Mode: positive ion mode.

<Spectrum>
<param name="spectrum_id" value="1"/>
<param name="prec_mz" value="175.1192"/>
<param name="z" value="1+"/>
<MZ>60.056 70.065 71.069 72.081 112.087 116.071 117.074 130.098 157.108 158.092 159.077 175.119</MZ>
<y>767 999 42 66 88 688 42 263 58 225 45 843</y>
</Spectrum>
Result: Main product ions: 158.092 C6H12N3O2+, 130.098 C5H12N3O+, 116.071 C5H10NO2+, 112.087 C5H10N3+, 72.081 C4H10N+, 70.065 C4H8N+. [M+H]+ of Arginine (C6H14N4O2); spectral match. N=C(N)NCCCC(N)C(=O)O. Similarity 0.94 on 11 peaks. Observed at 0.2 min.

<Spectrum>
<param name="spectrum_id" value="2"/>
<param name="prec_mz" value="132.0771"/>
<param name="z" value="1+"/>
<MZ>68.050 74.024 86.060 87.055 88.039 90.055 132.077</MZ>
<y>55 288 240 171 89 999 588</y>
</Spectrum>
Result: Fragment formulas: 90.055 C3H8NO2+, 87.055 C3H7N2O+. C4H9N3O2, [M+H]+: Creatine or an isomer (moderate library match). CN(CC(=O)O)C(=N)N. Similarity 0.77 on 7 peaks. Observed at 0.3 min.

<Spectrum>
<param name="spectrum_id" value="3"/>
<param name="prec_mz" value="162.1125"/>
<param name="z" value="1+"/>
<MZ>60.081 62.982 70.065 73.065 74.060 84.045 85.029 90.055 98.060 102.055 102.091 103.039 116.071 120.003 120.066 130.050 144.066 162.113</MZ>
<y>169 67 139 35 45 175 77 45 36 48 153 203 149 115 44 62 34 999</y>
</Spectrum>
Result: Peaks explained: 103.039 C4H7O3+, 102.091 C5H12NO+, 84.045 C4H6NO+, 60.081 C3H10N+. Ion formula C7H16NO3+; adduct and structure open. Confidence 1.00. Observed at 0.3 min.

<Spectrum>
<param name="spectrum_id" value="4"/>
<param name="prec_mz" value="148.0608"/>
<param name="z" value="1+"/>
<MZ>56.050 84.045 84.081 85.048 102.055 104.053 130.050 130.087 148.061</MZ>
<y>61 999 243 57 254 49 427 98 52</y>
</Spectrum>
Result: Neutral losses: H2O (water) to 130.050, CH2O2 (formic acid (or H2O + CO)) to 102.055. Level 2: glutamic acid | C5H9NO4 | [M+H]+ | NC(CCC(=O)O)C(=O)O. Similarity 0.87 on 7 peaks. Observed at 0.3 min.

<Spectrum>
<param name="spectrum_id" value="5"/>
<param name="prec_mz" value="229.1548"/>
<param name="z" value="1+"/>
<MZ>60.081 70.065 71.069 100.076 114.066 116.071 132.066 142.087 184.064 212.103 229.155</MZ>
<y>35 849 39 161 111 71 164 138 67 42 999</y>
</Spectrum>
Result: Fragments: 142.087 C7H12NO2+, 132.066 C5H10NO3+, 100.076 C5H10NO+, 70.065 C4H8N+. Ion formula C11H21N2O3+; adduct and structure open. Confidence 0.99. Observed at 0.3 min.
Chance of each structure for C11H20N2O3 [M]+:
0.11 Tmap, CC(C(=O)N1CCCC1C(=O)[O-])[N+](C)(C)C
0.89 other

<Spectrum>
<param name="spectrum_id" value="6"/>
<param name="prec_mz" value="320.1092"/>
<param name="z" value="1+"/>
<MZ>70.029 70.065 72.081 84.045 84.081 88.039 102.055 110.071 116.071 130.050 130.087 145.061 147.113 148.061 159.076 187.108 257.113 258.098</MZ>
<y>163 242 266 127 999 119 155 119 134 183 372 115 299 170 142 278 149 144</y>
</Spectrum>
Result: Peaks explained: 147.113 C6H15N2O2+, 130.087 C6H12NO2+, 84.081 C5H10N+. Likely formula C11H17N3O8 ([M+H]+, ion C11H18N3O8+). Confidence 1.00. Observed at 0.3 min.
Chance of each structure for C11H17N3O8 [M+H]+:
0.26 Asp-Gly-Glu, NC(CC(=O)O)C(=O)NCC(=O)NC(CCC(=O)O)C(=O)O
0.74 other

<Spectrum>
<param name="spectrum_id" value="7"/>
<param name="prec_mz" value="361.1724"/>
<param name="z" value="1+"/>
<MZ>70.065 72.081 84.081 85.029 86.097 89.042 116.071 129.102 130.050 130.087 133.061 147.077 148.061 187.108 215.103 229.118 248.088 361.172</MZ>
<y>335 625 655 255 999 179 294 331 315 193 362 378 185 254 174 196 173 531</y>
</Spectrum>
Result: Likely formula C14H24N4O7 ([M+H]+, ion C14H25N4O7+). Confidence 0.98. Observed at 0.3 min.

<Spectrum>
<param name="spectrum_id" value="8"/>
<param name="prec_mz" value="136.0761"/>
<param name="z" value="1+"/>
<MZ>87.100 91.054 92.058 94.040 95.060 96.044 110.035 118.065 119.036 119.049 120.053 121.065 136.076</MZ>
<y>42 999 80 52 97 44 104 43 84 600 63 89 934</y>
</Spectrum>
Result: Assigned ions: 119.049 C8H7O+, 96.044 C5H6NO+, 91.054 C7H7+. Ion formula C8H10NO+; adduct and structure open. May be an in-source fragment. Confidence 1.00. Observed at 0.3 min.

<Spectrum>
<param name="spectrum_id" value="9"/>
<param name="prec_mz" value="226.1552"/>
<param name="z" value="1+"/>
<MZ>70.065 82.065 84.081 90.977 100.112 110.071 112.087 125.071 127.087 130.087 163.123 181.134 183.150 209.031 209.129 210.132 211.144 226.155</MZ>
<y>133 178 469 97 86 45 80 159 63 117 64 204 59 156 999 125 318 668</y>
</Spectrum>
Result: Main product ions: 209.129 C11H17N2O2+, 181.134 C10H17N2O+, 84.081 C5H10N+, 82.065 C5H8N+. Likely formula C11H19N3O2 ([M+H]+, ion C11H20N3O2+). Confidence 0.78. Observed at 0.4 min.
Chance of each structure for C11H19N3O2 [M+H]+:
0.33 NCCCCC1NC(=O)C2CCCN2C1=O
0.67 other

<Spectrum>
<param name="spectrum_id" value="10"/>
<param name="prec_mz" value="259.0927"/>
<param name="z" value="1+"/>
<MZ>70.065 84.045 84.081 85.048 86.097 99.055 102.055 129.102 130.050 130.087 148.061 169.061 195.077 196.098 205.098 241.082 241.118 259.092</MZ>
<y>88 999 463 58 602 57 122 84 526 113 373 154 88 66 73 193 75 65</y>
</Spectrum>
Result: Peaks explained: 241.082 C10H13N2O5+, 148.061 C5H10NO4+, 130.050 C5H8NO3+, 86.097 C5H12N+, 84.081 C5H10N+, 84.045 C4H6NO+. Ion formula C10H15N2O6+; adduct and structure open. Confidence 1.00. Observed at 0.4 min.

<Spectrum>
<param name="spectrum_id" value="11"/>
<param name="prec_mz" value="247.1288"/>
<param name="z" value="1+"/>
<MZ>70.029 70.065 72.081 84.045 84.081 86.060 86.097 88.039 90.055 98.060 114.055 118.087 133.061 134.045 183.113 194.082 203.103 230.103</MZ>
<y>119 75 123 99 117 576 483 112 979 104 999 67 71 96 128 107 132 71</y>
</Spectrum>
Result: Assigned ions: 203.103 C8H15N2O4+, 183.113 C9H15N2O2+, 114.055 C5H8NO2+, 90.055 C3H8NO2+, 86.097 C5H12N+, 86.060 C4H8NO+. Likely formula C10H18N2O5 ([M+H]+, ion C10H19N2O5+). Confidence 0.91. Observed at 0.4 min.
Chance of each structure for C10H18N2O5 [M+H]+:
0.14 CC(O)CC(=O)NC(C)C(=O)NC(C)C(=O)O (in silico)
0.86 other

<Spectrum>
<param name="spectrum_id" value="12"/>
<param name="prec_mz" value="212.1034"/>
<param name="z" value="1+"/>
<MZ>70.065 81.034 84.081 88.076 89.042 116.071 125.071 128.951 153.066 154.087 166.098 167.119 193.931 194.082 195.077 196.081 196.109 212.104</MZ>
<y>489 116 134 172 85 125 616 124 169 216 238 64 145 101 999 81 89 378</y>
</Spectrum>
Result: Assigned ions: 195.077 C9H11N2O3+, 166.098 C8H12N3O+, 125.071 C6H9N2O+, 70.065 C4H8N+. Ion formula C9H14N3O3+; adduct and structure open. Confidence 1.00. Observed at 0.4 min.

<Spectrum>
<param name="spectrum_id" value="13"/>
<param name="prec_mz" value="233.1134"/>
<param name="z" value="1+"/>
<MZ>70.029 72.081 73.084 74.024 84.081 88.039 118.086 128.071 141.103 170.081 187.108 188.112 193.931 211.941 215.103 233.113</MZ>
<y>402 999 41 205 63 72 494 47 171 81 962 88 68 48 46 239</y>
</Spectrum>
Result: Assigned ions: 187.108 C8H15N2O3+, 118.086 C5H12NO2+, 72.081 C4H10N+, 70.029 C3H4NO+. Ion formula C9H17N2O5+; adduct and structure open. Confidence 1.00. Observed at 0.4 min.

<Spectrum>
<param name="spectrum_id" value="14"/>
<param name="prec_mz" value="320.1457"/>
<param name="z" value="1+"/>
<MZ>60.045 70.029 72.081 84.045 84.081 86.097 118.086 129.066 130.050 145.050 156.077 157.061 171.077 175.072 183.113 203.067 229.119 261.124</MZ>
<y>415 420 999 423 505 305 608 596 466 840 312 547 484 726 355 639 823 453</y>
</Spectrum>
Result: Assigned ions: 229.119 C10H17N2O4+, 145.050 C6H9O4+, 72.081 C4H10N+. Likely formula C12H21N3O7 ([M+H]+, ion C12H22N3O7+). Confidence 1.00. Observed at 0.4 min.

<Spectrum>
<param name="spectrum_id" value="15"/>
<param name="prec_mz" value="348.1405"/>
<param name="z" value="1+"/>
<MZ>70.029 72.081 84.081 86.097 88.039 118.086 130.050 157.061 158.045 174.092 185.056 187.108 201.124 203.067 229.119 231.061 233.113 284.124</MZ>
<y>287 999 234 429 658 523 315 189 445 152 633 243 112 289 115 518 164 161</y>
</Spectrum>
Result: Main product ions: 185.056 C7H9N2O4+, 88.039 C3H6NO2+, 72.081 C4H10N+. Likely formula C13H21N3O8 ([M+H]+, ion C13H22N3O8+). Confidence 1.00. Observed at 0.4 min.
Chance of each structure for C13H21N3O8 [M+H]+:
0.47 Asp-Asp-Val, CC(C)C(NC(=O)C(CC(=O)O)NC(=O)C(N)CC(=O)O)C(=O)O
0.53 other

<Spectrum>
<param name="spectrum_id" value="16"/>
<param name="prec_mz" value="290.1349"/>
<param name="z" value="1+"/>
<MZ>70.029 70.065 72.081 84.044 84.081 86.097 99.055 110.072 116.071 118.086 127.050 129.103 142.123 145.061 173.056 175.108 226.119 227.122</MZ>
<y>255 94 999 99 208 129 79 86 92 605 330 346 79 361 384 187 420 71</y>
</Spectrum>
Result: Fragments: 226.119 C10H16N3O3+, 118.086 C5H12NO2+, 72.081 C4H10N+. Likely formula C11H19N3O6 ([M+H]+, ion C11H20N3O6+). Confidence 0.99. Observed at 0.4 min.
Chance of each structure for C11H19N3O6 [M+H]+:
0.14 Asp-Gly-Val, CC(C)C(NC(=O)CNC(=O)C(N)CC(=O)O)C(=O)O
0.04 CC(C)C(NC(=O)CNC(=O)CC(N)C(=O)O)C(=O)O (in silico)
0.82 other

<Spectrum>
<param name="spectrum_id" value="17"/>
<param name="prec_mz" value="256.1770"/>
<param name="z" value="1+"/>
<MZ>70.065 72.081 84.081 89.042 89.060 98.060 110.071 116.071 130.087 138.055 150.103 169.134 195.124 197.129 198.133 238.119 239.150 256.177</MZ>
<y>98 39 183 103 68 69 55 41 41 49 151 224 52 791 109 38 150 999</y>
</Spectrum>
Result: Tentative composition C11H22N5O2+. Confidence 0.81. Observed at 0.5 min.

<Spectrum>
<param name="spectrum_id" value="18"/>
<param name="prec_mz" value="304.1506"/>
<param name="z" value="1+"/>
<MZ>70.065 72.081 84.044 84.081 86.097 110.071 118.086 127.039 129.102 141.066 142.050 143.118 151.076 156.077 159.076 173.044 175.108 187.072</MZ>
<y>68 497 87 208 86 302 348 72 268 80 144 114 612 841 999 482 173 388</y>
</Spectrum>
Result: Fragment formulas: 187.072 C7H11N2O4+, 159.076 C6H11N2O3+, 156.077 C6H10N3O2+, 151.076 C9H11O2+, 118.086 C5H12NO2+, 72.081 C4H10N+. Likely formula C12H21N3O6 ([M+H]+, ion C12H22N3O6+). Confidence 0.99. Observed at 0.5 min.

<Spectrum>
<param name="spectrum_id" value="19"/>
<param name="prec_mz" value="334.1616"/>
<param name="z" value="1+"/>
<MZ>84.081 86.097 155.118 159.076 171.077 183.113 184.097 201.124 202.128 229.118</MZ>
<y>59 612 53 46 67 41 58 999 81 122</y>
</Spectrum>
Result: Assigned ions: 201.124 C9H17N2O3+, 86.097 C5H12N+. Likely formula C13H23N3O7 ([M+H]+, ion C13H24N3O7+). Confidence 0.98. Observed at 0.5 min.

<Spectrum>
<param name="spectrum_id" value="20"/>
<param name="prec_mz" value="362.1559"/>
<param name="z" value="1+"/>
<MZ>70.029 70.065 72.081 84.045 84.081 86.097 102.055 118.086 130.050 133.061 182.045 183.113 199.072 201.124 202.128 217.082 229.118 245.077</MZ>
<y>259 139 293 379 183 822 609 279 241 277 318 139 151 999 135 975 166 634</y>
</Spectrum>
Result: Peaks explained: 245.077 C9H13N2O6+, 217.082 C8H13N2O5+, 201.124 C9H17N2O3+, 102.055 C4H8NO2+, 86.097 C5H12N+, 84.045 C4H6NO+. Likely formula C14H23N3O8 ([M+H]+, ion C14H24N3O8+). Confidence 1.00. Observed at 0.5 min.
Chance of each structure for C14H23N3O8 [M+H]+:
0.45 Asp-Glu-Val, CC(C)C(NC(=O)C(CCC(=O)O)NC(=O)C(N)CC(=O)O)C(=O)O
0.55 other

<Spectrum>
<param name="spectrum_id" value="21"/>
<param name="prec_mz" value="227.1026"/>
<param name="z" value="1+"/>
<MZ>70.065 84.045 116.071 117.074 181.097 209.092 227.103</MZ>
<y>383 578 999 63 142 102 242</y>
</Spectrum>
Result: Main product ions: 116.071 C5H10NO2+, 84.045 C4H6NO+, 70.065 C4H8N+. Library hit: PyroGlu-Pro; C10H14N2O4; [M+H]+; C1CCC(C(=O)O)N1C(=O)C1CCC(=O)N1. Observed at 0.5 min.

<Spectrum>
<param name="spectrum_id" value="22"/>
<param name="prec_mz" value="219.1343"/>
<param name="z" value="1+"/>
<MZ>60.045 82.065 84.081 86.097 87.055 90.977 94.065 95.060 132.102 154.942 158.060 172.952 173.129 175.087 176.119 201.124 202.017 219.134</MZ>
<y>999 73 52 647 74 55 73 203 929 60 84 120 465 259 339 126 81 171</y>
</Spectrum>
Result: Fragment formulas: 132.102 C6H14NO2+, 86.097 C5H12N+, 60.045 C2H6NO+. Formula C9H18N2O4, ion [M+H]+. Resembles Serylleucine (CC(C)CC(NC(=O)C(N)CO)C(=O)O) but not peak for peak; possibly an isomer. The isomer Ser-Ile (CCC(C)C(NC(=O)C(N)CO)C(=O)O) fits about as well. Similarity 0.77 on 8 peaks. Observed at 0.5 min.

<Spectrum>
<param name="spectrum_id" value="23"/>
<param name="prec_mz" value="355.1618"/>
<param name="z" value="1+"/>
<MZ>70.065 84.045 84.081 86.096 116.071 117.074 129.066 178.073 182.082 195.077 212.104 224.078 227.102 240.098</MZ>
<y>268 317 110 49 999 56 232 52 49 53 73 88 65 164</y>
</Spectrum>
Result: Peaks explained: 129.066 C5H9N2O2+, 116.071 C5H10NO2+, 84.045 C4H6NO+, 70.065 C4H8N+. Likely formula C15H22N4O6 ([M+H]+, ion C15H23N4O6+). Class: Polypeptides. Confidence 0.98. Observed at 0.6 min.
Chance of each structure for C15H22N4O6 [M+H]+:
0.22 NC(=O)CCC(NC(=O)C1CCC(=O)N1)C(=O)N1CCCC1C(=O)O (in silico)
0.78 other

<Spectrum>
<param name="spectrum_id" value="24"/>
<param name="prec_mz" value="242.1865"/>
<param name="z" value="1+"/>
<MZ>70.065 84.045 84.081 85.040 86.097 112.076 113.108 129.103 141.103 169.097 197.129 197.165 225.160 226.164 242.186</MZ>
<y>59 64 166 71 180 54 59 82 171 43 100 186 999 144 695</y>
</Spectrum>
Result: Peaks explained: 225.160 C12H21N2O2+, 197.165 C11H21N2O+, 197.129 C10H17N2O2+, 141.103 C7H13N2O+, 86.097 C5H12N+, 84.081 C5H10N+. Likely formula C12H23N3O2 ([M+H]+, ion C12H24N3O2+). Confidence 0.73. Observed at 0.6 min.
Chance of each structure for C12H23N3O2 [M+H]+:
0.40 3-(4-aminobutyl)-6-(2-methylpropyl)piperazine-2,5-dione, CC(C)CC1NC(=O)C(CCCCN)NC1=O
0.10 3-(4-aminobutyl)-6-[(2S)-butan-2-yl]piperazine-2,5-dione, CCC(C)C1NC(=O)C(CCCCN)NC1=O (in silico)
0.50 other

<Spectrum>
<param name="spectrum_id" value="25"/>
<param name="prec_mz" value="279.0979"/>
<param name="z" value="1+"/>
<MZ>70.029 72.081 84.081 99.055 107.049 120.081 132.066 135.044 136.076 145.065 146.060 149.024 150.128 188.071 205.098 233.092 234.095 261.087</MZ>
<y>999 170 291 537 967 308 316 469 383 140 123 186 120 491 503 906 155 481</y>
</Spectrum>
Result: Fragment formulas: 233.092 C12H13N2O3+, 107.049 C7H7O+, 99.055 C4H7N2O+, 70.029 C3H4NO+. Likely formula C13H14N2O5 ([M+H]+, ion C13H15N2O5+). Confidence 0.96. Observed at 0.6 min.
Chance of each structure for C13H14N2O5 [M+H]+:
0.13 O=C(O)CC1NC(=O)C(Cc2ccc(O)cc2)NC1=O (in silico)
0.87 other

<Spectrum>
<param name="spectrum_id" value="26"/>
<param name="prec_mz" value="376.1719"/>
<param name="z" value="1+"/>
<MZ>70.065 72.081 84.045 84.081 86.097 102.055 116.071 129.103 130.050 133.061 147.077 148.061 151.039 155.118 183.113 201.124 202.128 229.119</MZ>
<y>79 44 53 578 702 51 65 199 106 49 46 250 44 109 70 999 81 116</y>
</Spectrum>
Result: Fragments: 201.124 C9H17N2O3+, 86.097 C5H12N+. Likely formula C15H25N3O8 ([M+H]+, ion C15H26N3O8+). Confidence 0.95. Observed at 0.6 min.
Chance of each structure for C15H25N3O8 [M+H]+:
0.07 Asp-Ile-Glu, CCC(C)C(NC(=O)C(N)CC(=O)O)C(=O)NC(CCC(=O)O)C(=O)O
0.05 Asp-Leu-Glu, CC(C)CC(NC(=O)C(N)CC(=O)O)C(=O)NC(CCC(=O)O)C(=O)O
0.88 other

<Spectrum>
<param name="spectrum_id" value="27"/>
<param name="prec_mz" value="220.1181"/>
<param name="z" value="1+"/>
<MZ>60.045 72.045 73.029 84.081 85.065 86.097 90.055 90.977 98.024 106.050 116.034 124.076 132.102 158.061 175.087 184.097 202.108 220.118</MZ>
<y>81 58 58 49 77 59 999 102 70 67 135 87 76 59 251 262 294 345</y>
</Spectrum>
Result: Neutral losses: H2O (water) to 202.108. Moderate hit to pantothenic acid, C(=O)(NCCC(=O)O)C(O)C(C)(C)CO; C9H17NO5 as [M+H]+. The formula is firmer than the structure. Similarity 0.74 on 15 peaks. Observed at 0.6 min.

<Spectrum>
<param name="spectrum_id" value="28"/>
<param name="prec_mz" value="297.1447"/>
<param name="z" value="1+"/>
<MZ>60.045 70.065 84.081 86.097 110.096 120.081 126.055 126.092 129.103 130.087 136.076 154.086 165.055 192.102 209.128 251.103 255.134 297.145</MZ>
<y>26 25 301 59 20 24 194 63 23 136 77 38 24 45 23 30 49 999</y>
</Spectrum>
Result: Assigned ions: 136.076 C8H10NO+, 130.087 C6H12NO2+, 126.092 C7H12NO+, 126.055 C6H8NO2+, 86.097 C5H12N+, 84.081 C5H10N+. Likely formula C14H20N2O5 ([M+H]+, ion C14H21N2O5+). Confidence 0.95. Observed at 0.6 min.
Chance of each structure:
0.07 CC(=O)NC(CCCCn1cc(O)c(=O)cc1C)C(=O)O as [M+H]+ (in silico)
0.04 CC(=O)NC(CCCC[n+]1cc(O)cc(CO)c1)C(=O)O as [M]+
0.04 CC(=O)NC(CCCCn1ccc(=O)c(O)c1C)C(=O)O as [M+H]+ (in silico)
0.85 other

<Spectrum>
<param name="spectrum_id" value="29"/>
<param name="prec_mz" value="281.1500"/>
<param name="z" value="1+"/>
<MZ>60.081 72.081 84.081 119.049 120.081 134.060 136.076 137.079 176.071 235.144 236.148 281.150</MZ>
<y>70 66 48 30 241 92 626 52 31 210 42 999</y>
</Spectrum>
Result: Fragments: 136.076 C8H10NO+, 120.081 C8H10N+. Likely formula C14H20N2O4 ([M+H]+, ion C14H21N2O4+). Confidence 0.95. Observed at 0.6 min.
Chance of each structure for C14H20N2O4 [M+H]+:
0.17 Val-Tyr, CC(C)C(N)C(=O)NC(Cc1ccc(O)cc1)C(=O)O
0.04 Tyrosyl-Valine, CC(C)C(NC(=O)C(N)Cc1ccc(O)cc1)C(=O)O
0.79 other

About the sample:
Sample origin: Mus musculus
MS platform: Q Exactive
Study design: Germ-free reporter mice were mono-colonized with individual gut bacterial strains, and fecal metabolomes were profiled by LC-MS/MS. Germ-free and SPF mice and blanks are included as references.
Material: feces
Treatment: mono-colonized with Lactobacillus rhamnosus
Dataset: Mono-Colonized GF Reporter Mice
Keywords: Germ-free, Mouse
